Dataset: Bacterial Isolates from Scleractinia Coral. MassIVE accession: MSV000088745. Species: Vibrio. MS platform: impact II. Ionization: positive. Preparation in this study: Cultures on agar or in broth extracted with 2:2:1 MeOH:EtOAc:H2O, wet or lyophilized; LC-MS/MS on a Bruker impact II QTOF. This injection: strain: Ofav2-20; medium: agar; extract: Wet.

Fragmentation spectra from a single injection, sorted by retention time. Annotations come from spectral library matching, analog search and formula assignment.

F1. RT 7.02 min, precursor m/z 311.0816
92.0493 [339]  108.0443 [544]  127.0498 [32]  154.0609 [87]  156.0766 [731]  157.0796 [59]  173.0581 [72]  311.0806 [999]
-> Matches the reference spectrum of Sulfadimethoxine. Formula C12H14N4O4S, ion [M+H]+, structure COc1cc(NS(=O)(=O)c2ccc(N)cc2)nc(OC)n1.
Annotated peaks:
311.0806 = C12H15N4O4S+ precursor
156.0766 = C6H10N3O2+
154.0609 = C6H8N3O2+
127.0498 = C5H7N2O2+
108.0443 = C6H6NO+
92.0493 = C6H6N+

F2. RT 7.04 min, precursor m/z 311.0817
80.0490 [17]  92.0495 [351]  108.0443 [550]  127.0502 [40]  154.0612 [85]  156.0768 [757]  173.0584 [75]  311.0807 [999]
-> C12H14N4O4S, seen as [M+H]+. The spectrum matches Sulfadimethoxine, n1c(OC)cc(NS(=O)(=O)c2ccc(N)cc2)nc1OC (MSI level 2).
Annotated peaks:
311.0807 = C12H15N4O4S+ precursor
156.0768 = C6H10N3O2+
154.0612 = C6H8N3O2+
127.0502 = C5H7N2O2+
108.0443 = C6H6NO+
92.0495 = C6H6N+

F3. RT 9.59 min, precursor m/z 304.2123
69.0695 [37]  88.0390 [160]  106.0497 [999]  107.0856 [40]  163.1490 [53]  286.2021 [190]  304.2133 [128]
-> Likely formula C15H29NO5 ([M+H]+, ion C15H30NO5+).
Annotated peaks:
304.2133 = C15H30NO5+ precursor
286.2021 = C15H28NO4+
163.1490 = C12H19+
106.0497 = C3H8NO3+
88.0390 = C3H6NO2+

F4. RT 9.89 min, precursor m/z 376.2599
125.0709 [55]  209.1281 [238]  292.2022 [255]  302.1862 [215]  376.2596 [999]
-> Likely formula C21H33N3O3 ([M+H]+, ion C21H34N3O3+). Class: Benzene and substituted derivatives.
Annotated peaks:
376.2596 = C21H34N3O3+ precursor
302.1862 = C17H24N3O2+
292.2022 = C16H26N3O2+
209.1281 = C11H17N2O2+
125.0709 = C6H9N2O+
Ranked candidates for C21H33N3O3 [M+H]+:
0.56 CC(C)(C)C(=O)Nc1cc(NC(=O)C(C)(C)C)cc(NC(=O)C(C)(C)C)c1
0.44 not listed

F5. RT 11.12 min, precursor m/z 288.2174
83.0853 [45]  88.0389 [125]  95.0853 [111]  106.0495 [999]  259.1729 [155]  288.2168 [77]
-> The ion is C15H30NO4+.
Annotated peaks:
288.2168 = C15H30NO4+ precursor
106.0495 = C3H8NO3+
95.0853 = C7H11+
88.0389 = C3H6NO2+
83.0853 = C6H11+

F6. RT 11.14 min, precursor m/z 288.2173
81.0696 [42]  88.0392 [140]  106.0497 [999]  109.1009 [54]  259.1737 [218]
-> The ion is C15H30NO4+.
Annotated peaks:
109.1009 = C8H13+
106.0497 = C3H8NO3+
88.0392 = C3H6NO2+
81.0696 = C6H9+

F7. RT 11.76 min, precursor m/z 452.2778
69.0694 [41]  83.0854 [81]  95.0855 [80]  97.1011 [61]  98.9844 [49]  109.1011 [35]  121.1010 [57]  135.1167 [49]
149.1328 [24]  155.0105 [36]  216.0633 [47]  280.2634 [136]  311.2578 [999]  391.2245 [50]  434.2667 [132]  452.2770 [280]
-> LPE 16:1, C21H42NO7P, [M+H]+; lysophosphatidylethanolamine by its class-specific fragments.
Annotated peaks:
452.2770 = C21H43NO7P+ precursor
434.2667 = C21H41NO6P+
391.2245 = C19H36O6P+
311.2578 = C19H35O3+
280.2634 = C18H34NO+
216.0633 = C5H15NO6P+
135.1167 = C10H15+
121.1010 = C9H13+
98.9844 = H4O4P+
97.1011 = C7H13+
95.0855 = C7H11+
83.0854 = C6H11+
69.0694 = C5H9+

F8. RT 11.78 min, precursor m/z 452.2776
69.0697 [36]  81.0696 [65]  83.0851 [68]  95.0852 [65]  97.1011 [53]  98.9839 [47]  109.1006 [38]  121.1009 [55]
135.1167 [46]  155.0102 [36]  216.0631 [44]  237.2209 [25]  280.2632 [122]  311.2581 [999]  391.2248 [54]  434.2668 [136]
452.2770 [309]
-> Fragments are those of a lysophosphatidylethanolamine. Mass fits LPE 16:1, C21H42NO7P, as [M+H]+.
Annotated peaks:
452.2770 = C21H43NO7P+ precursor
434.2668 = C21H41NO6P+
391.2248 = C19H36O6P+
311.2581 = C19H35O3+
280.2632 = C18H34NO+
216.0631 = C5H15NO6P+
135.1167 = C10H15+
121.1009 = C9H13+
98.9839 = H4O4P+
97.1011 = C7H13+
95.0852 = C7H11+
83.0851 = C6H11+
81.0696 = C6H9+
